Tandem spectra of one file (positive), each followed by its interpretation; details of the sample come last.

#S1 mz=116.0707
**Abundant [> 40 %]** 116.0707 [C5H10NO2+ (precursor)]
**Less abundant [10–40 %]** 55.0183 [C3H3O+]	70.0654 [C4H8N+]	72.0810	98.0601 [C5H8NO+]
**Low abundance [≤ 10 %]** 55.0547 [C4H7+]	56.0499 [C3H6N+]	71.0494 [C4H7O+]	99.0634
Annotation?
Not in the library, but it fragments like 5-aminolevulinic acid (NCC(=O)CCC(=O)O) offset by -15.9949 = -O. Likely C5H9NO2, observed as [M+H]+. Treat the relationship as a lead only. Retention 0.3 min.

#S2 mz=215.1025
**Abundant [> 40 %]** 84.0808 [C5H10N+]	129.1023 [C6H13N2O+]	179.0816 [C9H11N2O2+]	197.0924 [C9H13N2O3+]	215.1025 [C9H15N2O4+ (precursor)]
**Less abundant [10–40 %]** 72.0810 [C4H10N+]	130.0865 [C6H12NO2+]	133.0762 [C8H9N2+]	137.0712 [C7H9N2O+]	147.1129	151.0864 [C8H11N2O+]	157.0495 [C7H9O4+]	161.0708 [C9H9N2O+]
**Low abundance [≤ 10 %]** 71.0493 [C4H7O+]	84.9596	98.0964 [C6H12N+]	116.0705 [C5H10NO2+]	154.1228	169.0974 [C8H13N2O2+]	180.0851	198.0961	199.1448
Which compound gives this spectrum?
Ion C9H15N2O4+, likely [M+H]+ of C9H14N2O4; structure open. Retention 0.3 min.
Structure candidates for C9H14N2O4 [M+H]+, most likely first: 1-(5-methylpyrazin-2-yl)butane-1,2,3,4-tetrol, Cc1cnc(C(O)C(O)C(O)CO)cn1, p=6% | 1-(6-methylpyrazin-2-yl)butane-1,2,3,4-tetrol, Cc1cncc(C(O)C(O)C(O)CO)n1, p=4% | none of these, p=90%

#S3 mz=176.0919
**Abundant [> 40 %]** 84.0444 [C4H6NO+]	130.0501 [C5H8NO3+]	130.0865 [C6H12NO2+]
**Less abundant [10–40 %]** 70.0654 [C4H8N+]	116.0707 [C5H10NO2+]	125.0026	128.9509	130.1229	133.0320	158.0812 [C7H12NO3+]	176.0919 [C7H14NO4+ (precursor)]
**Low abundance [≤ 10 %]** 56.0500 [C3H6N+]	71.0494 [C4H7O+]	85.0285 [C4H5O2+]	88.0757 [C4H10NO+]	90.0549 [C3H8NO2+]	102.0549 [C4H8NO2+]	106.9920	131.0341 [C5H7O4+]	135.9456	146.9614	158.1286
What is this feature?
Ion C7H14NO4+, likely [M+H]+ of C7H13NO4; structure open. Retention 0.4 min.
Structure candidates for C7H13NO4 [M+H]+, most likely first: Poly(gamma-ethyl L-glutamate), CCOC(=O)CCC(N)C(=O)O, p=48% | none of these, p=52%

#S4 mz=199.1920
**Abundant [> 40 %]** 72.0810 [C4H10N+]	114.1027 [C5H12N3+]	128.9509	199.1920 [C10H23N4+ (precursor)]
**Less abundant [10–40 %]** 60.0560	69.0702 [C5H9+]	70.0654 [C4H8N+]	88.9684	115.9794	125.0027	128.1184 [C6H14N3+]	131.1293 [C5H15N4+]	131.9745	135.9456	146.9616	153.1023	158.9612	159.9693	181.0973	182.1653 [C10H20N3+]
**Low abundance [≤ 10 %]** 74.0966 [C4H12N+]	163.0865
Best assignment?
Ion C10H23N4+, likely [M+H]+ of C10H22N4; structure open. Retention 0.4 min.
Structure candidates for C10H22N4 [M+H]+, most likely first: 1-(4-aminobutyl)-2-(3-methylbut-2-enyl)guanidine, CC(C)=CCNC(=N)NCCCCN, p=31% | none of these, p=69%

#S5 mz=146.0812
**Abundant [> 40 %]** 86.0601 [C4H8NO+]	87.0441 [C4H7O2+]	128.0708 [C6H10NO2+]
**Less abundant [10–40 %]** 57.0339 [C3H5O+]	60.0812 [C3H10N+]	72.0446 [C3H6NO+]	72.0810 [C4H10N+]	90.0549 [C3H8NO2+]	100.1120	122.0194	123.9646	128.0193	128.1073
**Low abundance [≤ 10 %]** 69.0337 [C4H5O+]	86.0964	88.9525	97.0076	100.0756 [C5H10NO+]	101.0597 [C5H9O2+]	104.0705 [C4H10NO2+]	118.9676	146.0815 [C6H12NO3+ (precursor)]
What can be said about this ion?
Ion C6H12NO3+, likely [M+H]+ of C6H11NO3; structure open. Retention 0.4 min.
Structure candidates for C6H11NO3 [M+H]+, most likely first: 4-acetamidobutanoate, CC(=O)NCCCC(=O)O, p=7% | N-butyrylglycine, CCCC(=O)NCC(=O)O, p=4% | none of these, p=89%

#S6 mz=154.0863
**Abundant [> 40 %]** 126.0552 [C6H8NO2+]
**Less abundant [10–40 %]** 72.9374	113.9638	154.0863 [C8H12NO2+ (precursor)]
**Low abundance [≤ 10 %]** 127.0585	130.9820	131.9745
Which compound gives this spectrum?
Ion formula C8H12NO2+; adduct and structure open. Retention 0.5 min.

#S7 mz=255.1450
**Abundant [> 40 %]** 195.1131 [C10H15N2O2+]	238.1184 [C11H16N3O3+]
**Less abundant [10–40 %]** 70.0654 [C4H8N+]	192.0658	196.1167	239.1221
**Low abundance [≤ 10 %]** 89.0597	164.0706 [C9H10NO2+]	167.1179 [C9H15N2O+]	182.0813 [C9H12NO3+]	213.9228	238.0710	239.1488
Identity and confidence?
Ion formula C11H19N4O3+; adduct and structure open. Retention 0.5 min.

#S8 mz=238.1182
**Abundant [> 40 %]** 195.1131 [C10H15N2O2+]
**Less abundant [10–40 %]** 70.0654 [C4H8N+]	74.0966 [C4H12N+]	89.0597	98.0600 [C5H8NO+]	125.0712 [C6H9N2O+]	133.0861	167.1177 [C9H15N2O+]	195.1230	196.1168	238.1186 [C11H16N3O3+ (precursor)]
**Low abundance [≤ 10 %]** 110.0714 [C5H8N3+]	163.0753 [C10H11O2+]	166.0976 [C8H12N3O+]	174.0551 [C10H8NO2+]	192.0656 [C10H10NO3+]	192.1022	193.0971 [C10H13N2O2+]	216.9510	220.0962
What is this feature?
Ion formula C11H16N3O3+; adduct and structure open. Retention 0.5 min.

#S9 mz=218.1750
**Abundant [> 40 %]** 60.0448 [C2H6NO+]	86.0964 [C5H12N+]	132.1021 [C6H14NO2+]	142.1228 [C8H16NO+]	173.1286	218.1751 [C11H24NO3+ (precursor)]
**Less abundant [10–40 %]** 118.0863 [C5H12NO2+]	201.1236
**Low abundance [≤ 10 %]** 56.0500 [C3H6N+]	74.0602 [C3H8NO+]	84.0444 [C4H6NO+]	87.0553	112.0394	128.1073 [C7H14NO+]	130.0501	133.1054	136.0759	141.0659	143.1259	155.0453	174.1320	176.9719
Identity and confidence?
Ion formula C11H24NO3+; adduct and structure open. Retention 0.5 min.

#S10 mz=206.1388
**Abundant [> 40 %]** 76.0758 [C3H10NO+]	206.1387 [C9H20NO4+ (precursor)]
**Less abundant [10–40 %]** 58.0655 [C3H8N+]	74.0238 [C2H4NO2+]	102.0549 [C4H8NO2+ from *C(=O)NCCCO]	170.1175 [C9H16NO2+]	188.1282 [C9H18NO3+]
**Low abundance [≤ 10 %]** 85.0648 [C5H9O+]	95.0490 [C6H7O+]	100.0756	103.0753 [C5H11O2+ from *C(O)C(C)(C)CO]
Identity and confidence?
Putatively Dexpanthenol (C9H19NO4, [M+H]+): CC(C)(CO)C(O)C(=O)NCCCO Isomers are not excluded. Retention 0.6 min.

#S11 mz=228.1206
**Abundant [> 40 %]** 70.0654 [C4H8N+]	228.1205 [C9H19NNaO4+ (precursor)]
**Low abundance [≤ 10 %]** 163.9402	215.0941
Best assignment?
Ion formula C9H19NNaO4+; adduct and structure open. Another ion of the same compound would help confirm this. Retention 0.7 min.

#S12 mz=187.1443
**Abundant [> 40 %]** 114.0914 [C6H12NO+]	128.1071 [C7H14NO+]	131.1181 [C6H15N2O+]	163.9402
**Less abundant [10–40 %]** 55.9348	72.0810 [C4H10N+]	86.0964 [C5H12N+]	90.9476	105.9349	109.0648 [C7H9O+]	116.9518	117.9595	119.9753	123.9455	128.9508	135.9457	145.1337 [C7H17N2O+]	146.9614	181.9509	187.1445 [C9H19N2O2+ (precursor)]
**Low abundance [≤ 10 %]** 113.9638	118.9427
What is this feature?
Ion C9H19N2O2+, likely [M+H]+ of C9H18N2O2; structure open. Retention 0.7 min.
Structure candidates for C9H18N2O2 [M+H]+, most likely first: N-(4-acetamidobutyl)propanamide, CCC(=O)NCCCCNC(C)=O (in silico), p=21% | none of these, p=79%

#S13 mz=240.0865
**Abundant [> 40 %]** 152.0706 [C8H10NO2+]
**Less abundant [10–40 %]** 180.0658 [C9H10NO3+]	181.0495 [C9H9O4+]	194.0815 [C10H12NO3+]	198.0764 [C9H12NO4+]
**Low abundance [≤ 10 %]** 89.0598	135.0443 [C8H7O2+]	139.0394 [C7H7O3+]	153.0743	162.0553 [C9H8NO2+]	163.0393 [C9H7O3+]
Identity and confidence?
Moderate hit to N-Acetyl-3-hydroxy-L-tyrosine, O=C(C)NC(Cc1ccc(O)c(O)c1)C(=O)O; C11H13NO5 as [M+H]+. The formula is firmer than the structure. Retention 0.7 min.

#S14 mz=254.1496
**Abundant [> 40 %]** 195.1131 [C10H15N2O2+]
**Less abundant [10–40 %]** 148.1121 [C10H14N+]	175.1232 [C11H15N2+]	194.1291 [C10H16N3O+]	196.1164	212.1395 [C10H18N3O2+]	254.1497 [C12H20N3O3+ (precursor)]
**Low abundance [≤ 10 %]** 70.0654 [C4H8N+]	213.9229
What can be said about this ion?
Ion C12H20N3O3+, likely [M+H]+ of C12H19N3O3; structure open. Retention 0.7 min.
Structure candidates for C12H19N3O3 [M+H]+, most likely first: CC(=O)NCCCC1NC(=O)C2CCCN2C1=O (in silico), p=22% | none of these, p=78%

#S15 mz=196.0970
**Abundant [> 40 %]** 137.0599 [C8H9O2+ from *CCc1ccc(O)c(O)c1]
**Less abundant [10–40 %]** 89.0596 [C4H9O2+]	121.0285 [C7H5O2+]	154.0863 [C8H12NO2+]
**Low abundance [≤ 10 %]** 73.0286 [C3H5O2+]	83.9299	91.0542 [C7H7+ benzyl/tropylium]	125.9642	126.9556	126.9721	131.9512	138.0634	149.9613	155.9741	172.9774	174.9849	196.0970 [C10H14NO3+ (precursor)]
What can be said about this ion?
Best structure, with high confidence: N-Acetyldopamine, CC(=O)NCCc1ccc(O)c(O)c1 (C10H13NO3, [M+H]+). Class: Phenols. Retention 1.1 min.
Structure candidates for C10H13NO3 [M+H]+, most likely first: N-Acetyldopamine, CC(=O)NCCc1ccc(O)c(O)c1, p=96% | none of these, p=4%

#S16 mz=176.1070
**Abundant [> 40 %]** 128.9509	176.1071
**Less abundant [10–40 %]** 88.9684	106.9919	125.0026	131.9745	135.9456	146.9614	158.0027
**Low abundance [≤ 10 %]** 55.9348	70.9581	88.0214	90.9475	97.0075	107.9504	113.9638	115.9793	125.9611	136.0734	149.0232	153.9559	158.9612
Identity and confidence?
No annotation. Retention 1.1 min.

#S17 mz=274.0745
**Abundant [> 40 %]** 121.0649 [C8H9O+]	126.0221 [C2H8NO3S+]	149.0597 [C9H9O2+]
**Less abundant [10–40 %]** 70.0654 [C4H8N+]	107.0490 [C7H7O+]	108.0113 [C2H6NO2S+]	150.0633
**Low abundance [≤ 10 %]** 65.8962	72.9196	84.9596	86.8714	99.0910	116.0706 [C5H10NO2+]	134.8526	144.8945	250.9391
What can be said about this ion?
Ion C11H16NO5S+, likely [M+H]+ of C11H15NO5S; structure open. Retention 1.1 min.
Structure candidates for C11H15NO5S [M+H]+, most likely first: O=C(CCc1cccc(O)c1)NCCS(=O)(=O)O (in silico), p=19% | none of these, p=81%

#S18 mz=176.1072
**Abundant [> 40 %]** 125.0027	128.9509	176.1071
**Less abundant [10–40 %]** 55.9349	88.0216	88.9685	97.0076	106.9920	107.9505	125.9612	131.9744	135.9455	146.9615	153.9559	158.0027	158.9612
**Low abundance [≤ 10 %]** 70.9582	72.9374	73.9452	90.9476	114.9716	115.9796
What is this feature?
Unassigned. Retention 1.3 min.

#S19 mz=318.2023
**Abundant [> 40 %]** 159.1128 [C7H15N2O2+]
**Less abundant [10–40 %]** 187.1080 [C8H15N2O3+]	252.0240
**Low abundance [≤ 10 %]** 72.0810 [C4H10N+]	86.0964 [C5H12N+]	87.0554 [C3H7N2O+]	114.0916 [C6H12NO+]	132.1022 [C6H14NO2+]	160.1161	277.1294
Which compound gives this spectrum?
Ion C14H28N3O5+, likely [M+H]+ of C14H27N3O5; structure open. Retention 2.0 min.
Structure candidates for C14H27N3O5 [M+H]+, most likely first: Ser-Val-Leu, CC(C)CC(NC(=O)C(NC(=O)C(N)CO)C(C)C)C(=O)O, p=15% | Ser-Val-Ile, CCC(C)C(NC(=O)C(NC(=O)C(N)CO)C(C)C)C(=O)O, p=12% | none of these, p=73%

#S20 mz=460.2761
**Abundant [> 40 %]** 86.0964 [C5H12N+]	159.1127 [C7H15N2O2+]
**Less abundant [10–40 %]** 157.1337 [C8H17N2O+]	185.1291 [C9H17N2O2+]	187.1079 [C8H15N2O3+]	300.1913 [C14H26N3O4+]
**Low abundance [≤ 10 %]** 72.0811 [C4H10N+]	87.0999	96.8623	161.0919 [C6H13N2O3+]	216.1046	255.1703 [C13H23N2O3+]
What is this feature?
Ion C20H38N5O7+, likely [M+H]+ of C20H37N5O7; structure open. Class: Carboxylic acids and derivatives. Retention 2.2 min.
Structure candidates for C20H37N5O7 [M+H]+, most likely first: CCC(C)C(NC(=O)C(NC(=O)C(N)CO)C(C)C)C(=O)NC(C)C(=O)NC(C)C(=O)O (in silico), p=11% | none of these, p=89%

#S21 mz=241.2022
**Abundant [> 40 %]** 241.2021 [C12H25N4O+ (precursor)]
**Less abundant [10–40 %]** 113.1074 [C6H13N2+]	114.0915 [C6H12NO+]	131.1181 [C6H15N2O+]	156.1131 [C7H14N3O+]	173.1398 [C7H17N4O+]
**Low abundance [≤ 10 %]** 69.0701 [C5H9+]	86.0965 [C5H12N+]	115.0866 [C5H11N2O+]	115.0947	157.1163
Best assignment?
Ion C12H25N4O+, likely [M+H]+ of C12H24N4O; structure open. Retention 2.2 min.
Structure candidates for C12H24N4O [M+H]+, most likely first: CC(=O)NCCCCNC(N)=NCC=C(C)C, p=29% | CC(=O)NCCCCN(CC=C(C)C)C(=N)N, p=24% | none of these, p=47%

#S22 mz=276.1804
**Abundant [> 40 %]** 134.0814 [C5H12NO3+]
**Less abundant [10–40 %]** 70.0654 [C4H8N+]	71.0494 [C4H7O+]	97.1012 [C7H13+]	212.1646 [C12H22NO2+]	258.1699 [C13H24NO4+]	276.1804 [C13H26NO5+ (precursor)]
**Low abundance [≤ 10 %]** 88.0757 [C4H10NO+]	116.0708 [C5H10NO2+]	117.0547 [C5H9O3+]	125.0963 [C8H13O+]	259.1731
Identity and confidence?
Ion C13H26NO5+, likely [M+H]+ of C13H25NO5; structure open. Retention 2.3 min.

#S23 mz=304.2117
**Abundant [> 40 %]** 90.9766	269.1745 [C15H25O4+]
**Less abundant [10–40 %]** 151.1118 [C10H15O+]	193.1227 [C12H17O2+]	205.1590 [C14H21O+]	233.1536 [C15H21O2+]	251.1642 [C15H23O3+]	270.1784
**Low abundance [≤ 10 %]** 72.0810	81.0700 [C6H9+]	111.1168 [C8H15+]	121.1015 [C9H13+]	133.1014 [C10H13+]	135.0805 [C9H11O+]	159.0918	173.1326 [C13H17+]	175.1118 [C12H15O+]	179.1068	187.1484 [C14H19+]	191.1434 [C13H19O+]	208.8828	215.1433 [C15H19O+]
Annotation?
Ion C15H30NO5+, likely [M+NH4]+ of C15H26O5; structure open. Retention 2.3 min.

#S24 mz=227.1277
**Abundant [> 40 %]** 85.0648 [C5H9O+]	131.0857 [C10H11+]	149.0962 [C10H13O+]	191.1068 [C12H15O2+]	209.1173 [C12H17O3+]
**Less abundant [10–40 %]** 67.0545 [C5H7+]	71.0494 [C4H7O+]	90.9766	107.0854	111.0441 [C6H7O2+]	119.0856 [C9H11+]	121.1012	145.1013 [C11H13+]	163.1116 [C11H15O+]	165.0910 [C10H13O2+]	167.1066 [C10H15O2+]	192.1100	227.1275 [C12H19O4+ (precursor)]
**Low abundance [≤ 10 %]** 79.0543 [C6H7+]	93.0698 [C7H9+]	105.0699 [C8H9+]	121.0649
What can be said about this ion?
Tentative: 12-hydroxyjasmonic acid (C12H18O4, [M+H]+), C1CC(CC(=O)O)C(CC=CCCO)C1=O, or a close isomer. Retention 2.5 min.

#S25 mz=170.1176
**Abundant [> 40 %]** 55.0547 [C4H7+]	83.0856 [C6H11+]	97.1012 [C7H13+]	107.0855 [C8H11+]	111.0805 [C7H11O+]	125.0962 [C8H13O+]	126.0916	170.1176 [C9H16NO2+ (precursor)]
**Less abundant [10–40 %]** 67.0545 [C5H7+]	79.0544 [C6H7+]	81.0699 [C6H9+]	88.9526	89.0709	93.0699 [C7H9+]	100.1120 [C6H14N+]	109.0648 [C7H9O+]	109.1012	124.1122 [C8H14N+]	130.9666	135.0806 [C9H11O+]	148.9770	153.0909 [C9H13O2+]
Which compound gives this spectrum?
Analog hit: Azelaic acid | O=C(O)CCCCCCCC(=O)O | [M+H-H2O]+ | delta -0.9840 | +HN -O. That gives C9H16NO2+. The scaffold is a hypothesis. Retention 2.5 min.

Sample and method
Source: Homo sapiens
MS platform: Q Exactive
Sample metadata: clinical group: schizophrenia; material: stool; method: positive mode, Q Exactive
Study: Schizophrenia and aging study
Tags: Metabolomics, Stool, LC/MS
Accession: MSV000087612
